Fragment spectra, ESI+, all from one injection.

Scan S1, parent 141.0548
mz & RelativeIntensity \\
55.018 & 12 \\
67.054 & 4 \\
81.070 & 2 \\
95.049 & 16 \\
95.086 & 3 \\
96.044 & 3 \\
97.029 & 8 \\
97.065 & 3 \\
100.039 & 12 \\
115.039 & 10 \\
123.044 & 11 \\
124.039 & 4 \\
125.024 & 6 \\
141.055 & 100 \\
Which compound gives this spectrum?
C7H9O3+; most likely C7H8O3 as [M+H]+. No structure assigned. It comes off at 4.9 min.
Peaks: m/z 55.018 C3H3O+ (C4H6O2 lost) | m/z 67.054 C5H7+ (C2H2O3 lost) | m/z 95.049 C6H7O+ (CH2O2 lost) | m/z 97.029 C5H5O2+ (C2H4O lost) | m/z 97.065 C6H9O+ (CO2 lost) | m/z 115.039 C5H7O3+ (C2H2 lost) | m/z 123.044 C7H7O2+ (H2O lost) | m/z 125.024 C6H5O3+ (CH4 lost) | m/z 141.055 C7H9O3+ precursor

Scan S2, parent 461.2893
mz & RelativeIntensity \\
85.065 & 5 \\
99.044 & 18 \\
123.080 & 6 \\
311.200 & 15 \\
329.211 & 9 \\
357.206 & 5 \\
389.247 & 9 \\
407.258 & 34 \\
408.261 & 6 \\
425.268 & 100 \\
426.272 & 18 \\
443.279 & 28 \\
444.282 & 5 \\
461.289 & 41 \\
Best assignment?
Composition C27H41O6+; not identified further. Likely class: Steroids and steroid derivatives. It comes off at 5.1 min.
Peaks: m/z 85.065 C5H9O+ | m/z 99.044 C5H7O2+ | m/z 123.080 C8H11O+ | m/z 311.200 C21H27O2+ (C6H14O4 lost) | m/z 329.211 C21H29O3+ (C6H12O3 lost) | m/z 357.206 C22H29O4+ (C5H12O2 lost) | m/z 389.247 C27H33O2+ (H8O4 lost) | m/z 407.258 C27H35O3+ (3 H2O lost) | m/z 425.268 C27H37O4+ (2 H2O lost) | m/z 443.279 C27H39O5+ (H2O lost) | m/z 461.289 C27H41O6+ precursor

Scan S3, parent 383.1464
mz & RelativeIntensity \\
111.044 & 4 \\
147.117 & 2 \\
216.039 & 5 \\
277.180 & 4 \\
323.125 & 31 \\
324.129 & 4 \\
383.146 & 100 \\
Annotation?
C20H24NaO6+; most likely C20H24O6 as [M+Na]+. No structure assigned. It comes off at 4.9 min.
Peaks: m/z 111.044 C6H7O2+ | m/z 147.117 C11H15+ | m/z 216.039 C10H9NaO4+• | m/z 323.125 C18H20NaO4+ (C2H4O2 lost) | m/z 383.146 C20H24NaO6+ precursor

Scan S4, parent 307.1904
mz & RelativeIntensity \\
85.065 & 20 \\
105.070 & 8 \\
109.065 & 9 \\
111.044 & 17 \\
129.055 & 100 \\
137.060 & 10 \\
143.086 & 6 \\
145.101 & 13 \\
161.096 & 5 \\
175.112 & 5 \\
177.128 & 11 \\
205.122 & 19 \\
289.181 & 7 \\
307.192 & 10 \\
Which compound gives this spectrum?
Composition C18H27O4+; not identified further. It comes off at 5.0 min.
Peaks: m/z 85.065 C5H9O+ | m/z 105.070 C8H9+ | m/z 109.065 C7H9O+ (C11H18O3 lost) | m/z 111.044 C6H7O2+ (C12H20O2 lost) | m/z 129.055 C6H9O3+ (C12H18O lost) | m/z 137.060 C8H9O2+ (C10H18O2 lost) | m/z 143.086 C11H11+ (C7H16O4 lost) | m/z 145.101 C11H13+ (C7H14O4 lost) | m/z 161.096 C11H13O+ (C7H14O3 lost) | m/z 175.112 C12H15O+ (C6H12O3 lost) | m/z 177.128 C12H17O+ (C6H10O3 lost) | m/z 205.122 C13H17O2+ (C5H10O2 lost) | m/z 289.181 C18H25O3+ (H2O lost) | m/z 307.192 C18H27O4+ precursor

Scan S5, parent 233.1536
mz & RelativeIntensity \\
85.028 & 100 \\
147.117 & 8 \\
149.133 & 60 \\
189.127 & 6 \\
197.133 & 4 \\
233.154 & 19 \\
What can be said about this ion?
Composition C15H21O2+; not identified further. It comes off at 5.0 min.
Peaks: m/z 85.028 C4H5O2+ (C11H16 lost) | m/z 147.117 C11H15+ (C4H6O2 lost) | m/z 149.133 C11H17+ (C4H4O2 lost) | m/z 189.127 C13H17O+ (C2H4O lost) | m/z 197.133 C15H17+ (2 H2O lost) | m/z 233.154 C15H21O2+ precursor

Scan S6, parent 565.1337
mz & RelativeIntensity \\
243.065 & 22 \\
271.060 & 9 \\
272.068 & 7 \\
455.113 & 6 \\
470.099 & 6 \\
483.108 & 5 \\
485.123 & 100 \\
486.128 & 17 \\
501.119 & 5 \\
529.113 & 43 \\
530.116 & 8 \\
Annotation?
C29H25O12+; most likely C29H24O12 as [M+H]+. No structure assigned. It comes off at 5.1 min.
Peaks: m/z 243.065 C14H11O4+ | m/z 271.060 C15H11O5+ | m/z 455.113 C27H19O7+ (C2H6O5 lost) | m/z 483.108 C28H19O8+ (CH6O4 lost) | m/z 485.123 C28H21O8+ (CH4O4 lost) | m/z 501.119 C28H21O9+ (CH2O2 + H2O lost) | m/z 529.113 C29H21O10+ (2 H2O lost)
Ranked candidates for C29H24O12 [M+H]+: COc1cc(O)c(C(=O)O)c(-c2c(C)cc(O)c(O)c2-c2c(O)c(O)cc(C)c2-c2cc(O)cc(O)c2C(=O)O)c1 (in silico) (0.13) | something else (0.87)

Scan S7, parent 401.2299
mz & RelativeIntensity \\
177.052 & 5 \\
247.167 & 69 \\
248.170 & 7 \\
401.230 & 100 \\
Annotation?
C22H34NaO5+; most likely C22H34O5 as [M+Na]+. No structure assigned. Likely class: Prenol lipids. It comes off at 4.8 min.
Peaks: m/z 177.052 C8H10NaO3+ | m/z 247.167 C14H24NaO2+ (C8H10O3 lost) | m/z 401.230 C22H34NaO5+ precursor
Ranked candidates for C22H34O5 [M+Na]+: Tricycloalternarene 7b, COC1CCC2=C(CC3C(C(C)CCC(O)C(C)(C)O)=CCC3(C)O2)C1=O (0.09) | Tricycloalternarene 7a, COC1CCC(=O)C2=C1OC1(C)CC=C(C(C)CCC(O)C(C)(C)O)C1C2 (0.07) | something else (0.84)

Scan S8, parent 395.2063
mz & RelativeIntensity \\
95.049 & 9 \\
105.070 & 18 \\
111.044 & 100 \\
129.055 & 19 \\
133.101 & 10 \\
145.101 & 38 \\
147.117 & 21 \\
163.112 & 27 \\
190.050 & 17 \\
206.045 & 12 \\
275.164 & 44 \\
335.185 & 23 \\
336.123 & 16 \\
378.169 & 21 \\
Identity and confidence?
C21H31O7+; most likely C21H30O7 as [M+H]+. No structure assigned. It comes off at 4.9 min.
Peaks: m/z 95.049 C6H7O+ | m/z 105.070 C8H9+ | m/z 111.044 C6H7O2+ | m/z 129.055 C6H9O3+ | m/z 133.101 C10H13+ | m/z 145.101 C11H13+ | m/z 147.117 C11H15+ | m/z 163.112 C11H15O+ | m/z 275.164 C17H23O3+ (C4H8O4 lost) | m/z 335.185 C19H27O5+ (C2H4O2 lost)

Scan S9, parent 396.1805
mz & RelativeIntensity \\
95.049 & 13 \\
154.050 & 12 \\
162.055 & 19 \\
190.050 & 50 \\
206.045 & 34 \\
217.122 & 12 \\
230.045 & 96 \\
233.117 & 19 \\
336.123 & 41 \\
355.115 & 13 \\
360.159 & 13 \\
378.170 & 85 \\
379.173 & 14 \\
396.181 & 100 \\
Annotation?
C23H26NO5+; most likely C23H25NO5 as [M+H]+. No structure assigned. It comes off at 4.8 min.
Peaks: m/z 95.049 C6H7O+ | m/z 154.050 C7H8NO3+ | m/z 162.055 C9H8NO2+ | m/z 190.050 C10H8NO3+ | m/z 206.045 C10H8NO4+ (C13H18O lost) | m/z 217.122 C14H17O2+ (C9H9NO3 lost) | m/z 230.045 C12H8NO4+ (C11H18O lost) | m/z 233.117 C14H17O3+ (C9H9NO2 lost) | m/z 336.123 C20H18NO4+ (C3H8O lost) | m/z 360.159 C23H22NO3+ (2 H2O lost) | m/z 378.170 C23H24NO4+ (H2O lost) | m/z 396.181 C23H26NO5+ precursor

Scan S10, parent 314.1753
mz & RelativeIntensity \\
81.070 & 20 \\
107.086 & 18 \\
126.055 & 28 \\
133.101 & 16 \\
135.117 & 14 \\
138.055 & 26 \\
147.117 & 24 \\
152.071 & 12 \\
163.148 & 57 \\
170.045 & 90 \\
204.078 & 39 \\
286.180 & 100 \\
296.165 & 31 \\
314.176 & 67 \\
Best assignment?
Composition C19H24NO3+; not identified further. It comes off at 4.9 min.
Peaks: m/z 81.070 C6H9+ | m/z 107.086 C8H11+ | m/z 126.055 C6H8NO2+ (C13H16O lost) | m/z 133.101 C10H13+ (C9H11NO3 lost) | m/z 135.117 C10H15+ (C9H9NO3 lost) | m/z 138.055 C7H8NO2+ (C12H16O lost) | m/z 147.117 C11H15+ (C8H9NO3 lost) | m/z 152.071 C8H10NO2+ (C11H14O lost) | m/z 163.148 C12H19+ (C7H5NO3 lost) | m/z 204.078 C12H12O3+• | m/z 286.180 C18H24NO2+ (CO lost) | m/z 296.165 C19H22NO2+ (H2O lost) | m/z 314.176 C19H24NO3+ precursor

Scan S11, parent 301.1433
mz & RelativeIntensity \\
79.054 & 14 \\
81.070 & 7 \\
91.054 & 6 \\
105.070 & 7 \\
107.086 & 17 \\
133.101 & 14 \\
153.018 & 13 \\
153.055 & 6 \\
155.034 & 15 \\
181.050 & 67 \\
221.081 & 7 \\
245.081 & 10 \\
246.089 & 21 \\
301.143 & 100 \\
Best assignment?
Composition C18H21O4+; not identified further. It comes off at 4.9 min.
Peaks: m/z 79.054 C6H7+ | m/z 81.070 C6H9+ | m/z 91.054 C7H7+ | m/z 105.070 C8H9+ (C10H12O4 lost) | m/z 107.086 C8H11+ (C10H10O4 lost) | m/z 133.101 C10H13+ (C8H8O4 lost) | m/z 153.018 C7H5O4+ (C11H16 lost) | m/z 153.055 C8H9O3+ (C10H12O lost) | m/z 155.034 C7H7O4+ (C11H14 lost) | m/z 181.050 C9H9O4+ (C9H12 lost) | m/z 221.081 C12H13O4+ (C6H8 lost) | m/z 245.081 C14H13O4+ (C4H8 lost) | m/z 246.089 C14H14O4+• | m/z 301.143 C18H21O4+ precursor

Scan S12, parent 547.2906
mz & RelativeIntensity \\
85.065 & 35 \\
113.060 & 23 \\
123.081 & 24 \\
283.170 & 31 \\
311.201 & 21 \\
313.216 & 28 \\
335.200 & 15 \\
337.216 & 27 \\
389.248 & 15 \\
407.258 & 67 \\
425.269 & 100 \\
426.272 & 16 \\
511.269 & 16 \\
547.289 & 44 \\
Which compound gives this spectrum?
Tentative composition C30H43O9+. It comes off at 4.8 min.
Peaks: m/z 85.065 C5H9O+ | m/z 113.060 C6H9O2+ | m/z 123.081 C8H11O+ | m/z 283.170 C19H23O2+ | m/z 311.201 C21H27O2+ | m/z 313.216 C21H29O2+ | m/z 335.200 C23H27O2+ | m/z 337.216 C23H29O2+ | m/z 389.248 C27H33O2+ (C3H10O7 lost) | m/z 407.258 C27H35O3+ (C3H8O6 lost) | m/z 425.269 C27H37O4+ (C3H6O5 lost) | m/z 511.269 C30H39O7+ (2 H2O lost) | m/z 547.289 C30H43O9+ precursor

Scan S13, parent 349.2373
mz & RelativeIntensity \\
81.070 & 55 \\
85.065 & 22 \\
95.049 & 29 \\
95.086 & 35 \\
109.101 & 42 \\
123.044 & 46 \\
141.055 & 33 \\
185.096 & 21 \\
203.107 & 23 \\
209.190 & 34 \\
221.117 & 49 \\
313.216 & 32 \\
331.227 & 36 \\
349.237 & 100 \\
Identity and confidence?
Composition C21H33O4+; not identified further. Likely class: Prenol lipids. It comes off at 4.8 min.
Peaks: m/z 81.070 C6H9+ | m/z 85.065 C5H9O+ | m/z 95.049 C6H7O+ | m/z 95.086 C7H11+ | m/z 109.101 C8H13+ | m/z 123.044 C7H7O2+ | m/z 141.055 C7H9O3+ | m/z 185.096 C13H13O+ (C8H20O3 lost) | m/z 203.107 C13H15O2+ (C8H18O2 lost) | m/z 209.190 C14H25O+ (C7H8O3 lost) | m/z 221.117 C13H17O3+ (C8H16O lost) | m/z 313.216 C21H29O2+ (2 H2O lost) | m/z 331.227 C21H31O3+ (H2O lost) | m/z 349.237 C21H33O4+ precursor

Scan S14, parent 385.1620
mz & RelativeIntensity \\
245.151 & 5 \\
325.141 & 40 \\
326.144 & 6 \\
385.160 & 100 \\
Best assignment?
C20H26NaO6+; most likely C20H26O6 as [M+Na]+. No structure assigned. It comes off at 4.8 min.
Peaks: m/z 245.151 C14H22NaO2+ (C6H4O4 lost) | m/z 325.141 C18H22NaO4+ (C2H4O2 lost) | m/z 385.160 C20H26NaO6+ precursor
Ranked candidates for C20H26O6 [M+Na]+: CC(=O)OC1C=CC(=O)C2(CC(=O)OC2C=C(C)CCCC(C)C=O)C1 (0.14) | miliusane XIV/XV, C=C(C)C(O)CCC(C)=CC1OC(=O)CC12CC(OC(C)=O)C=CC2=O (0.04) | something else (0.82)

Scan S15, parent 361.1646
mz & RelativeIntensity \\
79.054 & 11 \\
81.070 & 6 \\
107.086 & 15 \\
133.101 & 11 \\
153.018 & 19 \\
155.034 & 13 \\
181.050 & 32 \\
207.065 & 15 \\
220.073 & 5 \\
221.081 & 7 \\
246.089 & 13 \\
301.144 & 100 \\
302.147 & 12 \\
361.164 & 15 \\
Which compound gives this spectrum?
Composition C20H25O6+; not identified further. It comes off at 4.9 min.
Peaks: m/z 79.054 C6H7+ | m/z 81.070 C6H9+ | m/z 107.086 C8H11+ | m/z 133.101 C10H13+ | m/z 153.018 C7H5O4+ | m/z 155.034 C7H7O4+ | m/z 181.050 C9H9O4+ (C11H16O2 lost) | m/z 207.065 C11H11O4+ (C9H14O2 lost) | m/z 221.081 C12H13O4+ (C8H12O2 lost) | m/z 246.089 C14H14O4+• | m/z 301.144 C18H21O4+ (C2H4O2 lost) | m/z 361.164 C20H25O6+ precursor

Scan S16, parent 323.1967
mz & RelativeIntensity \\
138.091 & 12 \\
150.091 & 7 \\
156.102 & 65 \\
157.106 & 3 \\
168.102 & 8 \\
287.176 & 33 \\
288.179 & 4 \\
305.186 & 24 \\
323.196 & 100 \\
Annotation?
Tentative composition C17H27N2O4+. It comes off at 5.0 min.
Peaks: m/z 138.091 C8H12NO+ (C9H15NO3 lost) | m/z 150.091 C9H12NO+ (C8H15NO3 lost) | m/z 156.102 C8H14NO2+ (C9H13NO2 lost) | m/z 168.102 C9H14NO2+ (C8H13NO2 lost) | m/z 287.176 C17H23N2O2+ (2 H2O lost) | m/z 305.186 C17H25N2O3+ (H2O lost) | m/z 323.196 C17H27N2O4+ precursor

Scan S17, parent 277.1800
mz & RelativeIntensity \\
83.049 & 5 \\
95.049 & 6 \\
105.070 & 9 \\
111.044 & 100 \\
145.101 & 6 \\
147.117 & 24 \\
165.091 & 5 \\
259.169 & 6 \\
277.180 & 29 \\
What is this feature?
Composition C17H25O3+; not identified further. It comes off at 4.8 min.
Peaks: m/z 83.049 C5H7O+ (C12H18O2 lost) | m/z 95.049 C6H7O+ (C11H18O2 lost) | m/z 105.070 C8H9+ (C9H16O3 lost) | m/z 111.044 C6H7O2+ (C11H18O lost) | m/z 145.101 C11H13+ (C6H12O3 lost) | m/z 147.117 C11H15+ (C6H10O3 lost) | m/z 165.091 C10H13O2+ (C7H12O lost) | m/z 259.169 C17H23O2+ (H2O lost) | m/z 277.180 C17H25O3+ precursor

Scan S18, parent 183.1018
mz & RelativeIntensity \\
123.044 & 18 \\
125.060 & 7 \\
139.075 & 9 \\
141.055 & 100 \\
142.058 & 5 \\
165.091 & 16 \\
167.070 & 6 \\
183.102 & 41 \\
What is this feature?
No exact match. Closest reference: 2-Methyl-5-(prop-1-en-2-yl)cyclohex-3-enone, C=C(C)C1C=CC(C)C(=O)C1 ([M+H]+ 151.1117), shifted by +31.9898 (+O2). Ion C10H15O3+, neutral C10H14O3. Likely change: two more oxygens. The scaffold is a hypothesis. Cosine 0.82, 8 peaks. It comes off at 4.9 min.
Peaks: m/z 123.044 C7H7O2+ (C3H8O lost) | m/z 125.060 C7H9O2+ (C3H6O lost) | m/z 139.075 C8H11O2+ (C2H4O lost) | m/z 141.055 C7H9O3+ (C3H6 lost) | m/z 165.091 C10H13O2+ (H2O lost) | m/z 183.102 C10H15O3+ precursor

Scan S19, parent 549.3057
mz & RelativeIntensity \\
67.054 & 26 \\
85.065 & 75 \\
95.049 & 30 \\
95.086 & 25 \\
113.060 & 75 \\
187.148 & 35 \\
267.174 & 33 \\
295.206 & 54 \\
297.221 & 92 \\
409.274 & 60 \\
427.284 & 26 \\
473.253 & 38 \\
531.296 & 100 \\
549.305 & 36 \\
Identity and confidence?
Composition C30H45O9+; not identified further. Likely class: Steroids and steroid derivatives. It comes off at 4.8 min.
Peaks: m/z 67.054 C5H7+ | m/z 85.065 C5H9O+ | m/z 95.049 C6H7O+ | m/z 95.086 C7H11+ | m/z 113.060 C6H9O2+ | m/z 187.148 C14H19+ | m/z 267.174 C19H23O+ | m/z 295.206 C21H27O+ | m/z 297.221 C21H29O+ | m/z 409.274 C27H37O3+ (C3H8O6 lost) | m/z 427.284 C27H39O4+ (C3H6O5 lost) | m/z 473.253 C27H37O7+ (C3H8O2 lost) | m/z 531.296 C30H43O8+ (H2O lost) | m/z 549.305 C30H45O9+ precursor

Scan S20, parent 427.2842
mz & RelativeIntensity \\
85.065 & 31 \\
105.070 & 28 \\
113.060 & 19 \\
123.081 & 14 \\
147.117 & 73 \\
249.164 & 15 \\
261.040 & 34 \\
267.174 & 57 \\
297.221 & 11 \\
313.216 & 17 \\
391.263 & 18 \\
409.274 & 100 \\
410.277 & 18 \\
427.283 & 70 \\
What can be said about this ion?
Composition C27H39O4+; not identified further. It comes off at 4.9 min.
Peaks: m/z 85.065 C5H9O+ | m/z 105.070 C8H9+ | m/z 113.060 C6H9O2+ | m/z 123.081 C8H11O+ | m/z 147.117 C11H15+ | m/z 249.164 C19H21+ (C8H18O4 lost) | m/z 267.174 C19H23O+ (C8H16O3 lost) | m/z 297.221 C21H29O+ (C6H10O3 lost) | m/z 313.216 C21H29O2+ (C6H10O2 lost) | m/z 391.263 C27H35O2+ (2 H2O lost) | m/z 409.274 C27H37O3+ (H2O lost) | m/z 427.283 C27H39O4+ precursor

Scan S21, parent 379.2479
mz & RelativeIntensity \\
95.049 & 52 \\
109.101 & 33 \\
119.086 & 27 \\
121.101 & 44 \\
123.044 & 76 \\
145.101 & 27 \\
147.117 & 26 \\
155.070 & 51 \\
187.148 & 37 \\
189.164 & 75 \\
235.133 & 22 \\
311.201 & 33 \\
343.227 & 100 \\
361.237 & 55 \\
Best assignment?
Composition C22H35O5+; not identified further. Likely class: Prenol lipids. It comes off at 4.8 min.
Peaks: m/z 95.049 C6H7O+ | m/z 109.101 C8H13+ | m/z 119.086 C9H11+ | m/z 121.101 C9H13+ | m/z 123.044 C7H7O2+ | m/z 145.101 C11H13+ | m/z 147.117 C11H15+ | m/z 155.070 C8H11O3+ | m/z 187.148 C14H19+ (C8H16O5 lost) | m/z 189.164 C14H21+ (C8H14O5 lost) | m/z 235.133 C14H19O3+ (C8H16O2 lost) | m/z 311.201 C21H27O2+ (CH8O3 lost) | m/z 343.227 C22H31O3+ (2 H2O lost) | m/z 361.237 C22H33O4+ (H2O lost)

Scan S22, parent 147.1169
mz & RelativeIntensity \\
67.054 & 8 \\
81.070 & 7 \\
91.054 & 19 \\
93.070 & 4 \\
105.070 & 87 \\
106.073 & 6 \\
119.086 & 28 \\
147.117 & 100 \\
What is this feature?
Composition C11H15+; not identified further. May be an in-source fragment of S17. It comes off at 4.8 min.
Peaks: m/z 67.054 C5H7+ (C6H8 lost) | m/z 81.070 C6H9+ (C5H6 lost) | m/z 91.054 C7H7+ (C4H8 lost) | m/z 93.070 C7H9+ (C4H6 lost) | m/z 105.070 C8H9+ (C3H6 lost) | m/z 119.086 C9H11+ (C2H4 lost) | m/z 147.117 C11H15+ precursor

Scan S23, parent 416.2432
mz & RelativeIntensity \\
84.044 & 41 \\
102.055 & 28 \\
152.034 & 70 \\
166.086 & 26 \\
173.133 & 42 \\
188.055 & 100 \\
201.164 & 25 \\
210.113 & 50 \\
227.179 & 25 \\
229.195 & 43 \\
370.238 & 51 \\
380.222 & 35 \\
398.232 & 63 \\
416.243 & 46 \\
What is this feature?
Composition C24H34NO5+; not identified further. It comes off at 5.0 min.
Peaks: m/z 84.044 C4H6NO+ | m/z 102.055 C4H8NO2+ | m/z 152.034 C7H6NO3+ | m/z 166.086 C9H12NO2+ | m/z 173.133 C13H17+ | m/z 188.055 C7H10NO5+ | m/z 201.164 C15H21+ | m/z 210.113 C11H16NO3+ | m/z 227.179 C17H23+ (C7H11NO5 lost) | m/z 229.195 C17H25+ (C7H9NO5 lost) | m/z 370.238 C23H32NO3+ (CH2O2 lost) | m/z 380.222 C24H30NO3+ (2 H2O lost) | m/z 398.232 C24H32NO4+ (H2O lost) | m/z 416.243 C24H34NO5+ precursor

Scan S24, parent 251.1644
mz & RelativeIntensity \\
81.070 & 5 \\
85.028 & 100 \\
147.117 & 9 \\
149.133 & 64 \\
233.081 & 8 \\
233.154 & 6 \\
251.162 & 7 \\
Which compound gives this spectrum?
Composition C15H23O3+; not identified further. It comes off at 5.0 min.
Peaks: m/z 81.070 C6H9+ (C9H14O3 lost) | m/z 85.028 C4H5O2+ (C11H18O lost) | m/z 147.117 C11H15+ (C4H8O3 lost) | m/z 149.133 C11H17+ (C4H6O3 lost) | m/z 233.154 C15H21O2+ (H2O lost) | m/z 251.162 C15H23O3+ precursor

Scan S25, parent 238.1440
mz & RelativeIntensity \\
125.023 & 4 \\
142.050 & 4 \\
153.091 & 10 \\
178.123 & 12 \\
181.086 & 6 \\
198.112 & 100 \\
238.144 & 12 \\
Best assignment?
Composition C13H20NO3+; not identified further. It comes off at 4.8 min.
Peaks: m/z 125.023 C6H5O3+ (C7H15N lost) | m/z 142.050 C6H8NO3+ (C7H12 lost) | m/z 153.091 C9H13O2+ (C4H7NO lost) | m/z 178.123 C11H16NO+ (C2H4O2 lost) | m/z 181.086 C10H13O3+ (C3H7N lost) | m/z 198.112 C10H16NO3+ (C3H4 lost) | m/z 238.144 C13H20NO3+ precursor

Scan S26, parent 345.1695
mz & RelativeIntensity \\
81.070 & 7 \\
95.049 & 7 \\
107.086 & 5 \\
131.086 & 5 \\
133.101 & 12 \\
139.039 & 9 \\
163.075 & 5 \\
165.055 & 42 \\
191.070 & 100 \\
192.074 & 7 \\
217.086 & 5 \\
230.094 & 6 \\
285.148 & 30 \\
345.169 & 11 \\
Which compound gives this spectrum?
Composition C20H25O5+; not identified further. It comes off at 4.7 min.
Peaks: m/z 81.070 C6H9+ | m/z 95.049 C6H7O+ | m/z 107.086 C8H11+ | m/z 131.086 C10H11+ | m/z 133.101 C10H13+ | m/z 139.039 C7H7O3+ | m/z 163.075 C10H11O2+ (C10H14O3 lost) | m/z 165.055 C9H9O3+ (C11H16O2 lost) | m/z 191.070 C11H11O3+ (C9H14O2 lost) | m/z 217.086 C13H13O3+ (C7H12O2 lost) | m/z 285.148 C18H21O3+ (C2H4O2 lost) | m/z 345.169 C20H25O5+ precursor

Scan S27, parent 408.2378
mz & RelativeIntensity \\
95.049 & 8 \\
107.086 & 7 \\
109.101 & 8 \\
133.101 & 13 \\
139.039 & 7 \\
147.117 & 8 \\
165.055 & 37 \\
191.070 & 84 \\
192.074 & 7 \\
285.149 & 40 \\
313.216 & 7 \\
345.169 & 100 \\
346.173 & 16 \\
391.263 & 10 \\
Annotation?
C22H34NO6+; most likely C22H30O6 as [M+NH4]+. No structure assigned. It comes off at 4.7 min.
Peaks: m/z 95.049 C6H7O+ | m/z 107.086 C8H11+ | m/z 109.101 C8H13+ | m/z 133.101 C10H13+ | m/z 139.039 C7H7O3+ | m/z 147.117 C11H15+ | m/z 165.055 C9H9O3+ | m/z 191.070 C11H11O3+ | m/z 313.216 C21H29O2+ (CH5NO4 lost) | m/z 345.169 C20H25O5+ (C2H9NO lost)

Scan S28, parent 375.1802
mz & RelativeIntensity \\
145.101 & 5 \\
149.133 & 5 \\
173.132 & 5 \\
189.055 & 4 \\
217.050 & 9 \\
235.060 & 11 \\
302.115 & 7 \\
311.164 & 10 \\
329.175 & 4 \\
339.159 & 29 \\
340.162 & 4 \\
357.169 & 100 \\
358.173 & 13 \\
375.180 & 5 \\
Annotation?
Composition C21H27O6+; not identified further. It comes off at 4.9 min.
Peaks: m/z 145.101 C11H13+ | m/z 149.133 C11H17+ | m/z 173.132 C13H17+ | m/z 189.055 C11H9O3+ (C10H18O3 lost) | m/z 217.050 C12H9O4+ (C9H18O2 lost) | m/z 235.060 C12H11O5+ (C9H16O lost) | m/z 311.164 C20H23O3+ (CH2O2 + H2O lost) | m/z 329.175 C20H25O4+ (CH2O2 lost) | m/z 339.159 C21H23O4+ (2 H2O lost) | m/z 357.169 C21H25O5+ (H2O lost) | m/z 375.180 C21H27O6+ precursor

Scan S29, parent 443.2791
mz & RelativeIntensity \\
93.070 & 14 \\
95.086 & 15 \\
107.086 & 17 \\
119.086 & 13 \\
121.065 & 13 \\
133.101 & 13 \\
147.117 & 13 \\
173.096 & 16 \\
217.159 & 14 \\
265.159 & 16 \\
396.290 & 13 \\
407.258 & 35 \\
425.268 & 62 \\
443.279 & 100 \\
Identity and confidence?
Composition C27H39O5+; not identified further. It comes off at 5.1 min.
Peaks: m/z 93.070 C7H9+ | m/z 95.086 C7H11+ | m/z 107.086 C8H11+ | m/z 119.086 C9H11+ | m/z 121.065 C8H9O+ | m/z 133.101 C10H13+ | m/z 147.117 C11H15+ | m/z 173.096 C12H13O+ | m/z 217.159 C15H21O+ | m/z 265.159 C19H21O+ (C8H18O4 lost) | m/z 407.258 C27H35O3+ (2 H2O lost) | m/z 425.268 C27H37O4+ (H2O lost) | m/z 443.279 C27H39O5+ precursor

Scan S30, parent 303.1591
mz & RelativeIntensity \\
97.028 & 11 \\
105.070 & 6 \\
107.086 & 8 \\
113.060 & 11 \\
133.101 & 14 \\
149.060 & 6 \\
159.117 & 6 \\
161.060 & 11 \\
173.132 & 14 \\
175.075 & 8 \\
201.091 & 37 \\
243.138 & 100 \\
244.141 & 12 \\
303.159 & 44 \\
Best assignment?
Composition C18H23O4+; not identified further. It comes off at 5.1 min.
Peaks: m/z 97.028 C5H5O2+ | m/z 105.070 C8H9+ (C10H14O4 lost) | m/z 107.086 C8H11+ (C10H12O4 lost) | m/z 113.060 C6H9O2+ (C12H14O2 lost) | m/z 133.101 C10H13+ (C8H10O4 lost) | m/z 149.060 C9H9O2+ (C9H14O2 lost) | m/z 159.117 C12H15+ (C6H8O4 lost) | m/z 161.060 C10H9O2+ (C8H14O2 lost) | m/z 173.132 C13H17+ (C5H6O4 lost) | m/z 175.075 C11H11O2+ (C7H12O2 lost) | m/z 201.091 C13H13O2+ (C5H10O2 lost) | m/z 243.138 C16H19O2+ (C2H4O2 lost) | m/z 303.159 C18H23O4+ precursor

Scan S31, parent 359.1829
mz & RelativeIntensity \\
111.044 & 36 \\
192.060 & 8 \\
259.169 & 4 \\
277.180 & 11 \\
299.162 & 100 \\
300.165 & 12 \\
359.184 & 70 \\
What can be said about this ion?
C19H28NaO5+; most likely C19H28O5 as [M+Na]+. No structure assigned. It comes off at 4.8 min.
Peaks: m/z 111.044 C6H7O2+ | m/z 259.169 C17H23O2+ (C2H5NaO3 lost) | m/z 277.180 C17H25O3+ (C2H3NaO2 lost) | m/z 299.162 C17H24NaO3+ (C2H4O2 lost) | m/z 359.184 C19H28NaO5+ precursor
Ranked candidates for C19H28O5 [M+Na]+: C=C(C)C1CCC(C)C(=O)C1C(CCC=CC(=O)OC)OC(C)=O (0.18) | something else (0.82)

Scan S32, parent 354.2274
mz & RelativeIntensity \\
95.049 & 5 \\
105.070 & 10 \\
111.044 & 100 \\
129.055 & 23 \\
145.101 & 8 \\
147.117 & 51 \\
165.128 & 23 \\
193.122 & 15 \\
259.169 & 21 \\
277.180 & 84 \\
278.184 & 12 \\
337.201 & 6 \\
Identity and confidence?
C19H32NO5+; most likely C19H28O5 as [M+NH4]+. No structure assigned. It comes off at 4.8 min.
Peaks: m/z 95.049 C6H7O+ | m/z 105.070 C8H9+ | m/z 111.044 C6H7O2+ | m/z 129.055 C6H9O3+ | m/z 145.101 C11H13+ | m/z 147.117 C11H15+ | m/z 165.128 C11H17O+ (C8H15NO4 lost) | m/z 193.122 C12H17O2+ (C7H15NO3 lost) | m/z 259.169 C17H23O2+ (C2H9NO3 lost) | m/z 277.180 C17H25O3+ (C2H7NO2 lost) | m/z 337.201 C19H29O5+ (NH3 lost)

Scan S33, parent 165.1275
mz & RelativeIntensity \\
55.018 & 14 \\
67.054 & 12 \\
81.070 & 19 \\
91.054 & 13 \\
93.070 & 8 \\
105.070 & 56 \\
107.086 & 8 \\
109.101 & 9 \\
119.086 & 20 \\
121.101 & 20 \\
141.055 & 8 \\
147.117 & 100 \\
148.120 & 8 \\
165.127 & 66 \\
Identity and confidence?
Composition C11H17O+; not identified further. Likely class: Organooxygen compounds. Co-elutes with S32, which gives this ion as a fragment: possibly formed in the source. It comes off at 4.8 min.
Peaks: m/z 55.018 C3H3O+ (C8H14 lost) | m/z 67.054 C5H7+ (C6H10O lost) | m/z 81.070 C6H9+ (C5H8O lost) | m/z 91.054 C7H7+ (C4H10O lost) | m/z 93.070 C7H9+ (C4H8O lost) | m/z 105.070 C8H9+ (C3H8O lost) | m/z 107.086 C8H11+ (C3H6O lost) | m/z 109.101 C8H13+ (C3H4O lost) | m/z 119.086 C9H11+ (C2H6O lost) | m/z 121.101 C9H13+ (C2H4O lost) | m/z 147.117 C11H15+ (H2O lost) | m/z 165.127 C11H17O+ precursor

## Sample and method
Sample origin: Alternaria
Mass spectrometer: Q Exactive
Study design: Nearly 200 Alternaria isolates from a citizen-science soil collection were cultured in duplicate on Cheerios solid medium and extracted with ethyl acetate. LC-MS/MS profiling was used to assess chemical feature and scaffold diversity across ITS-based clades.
Material: fungal culture extract
Extract: ethyl acetate
Time: 3 weeks
Method: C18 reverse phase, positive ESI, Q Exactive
Study: Chemical and Genetic Fungal Diversity
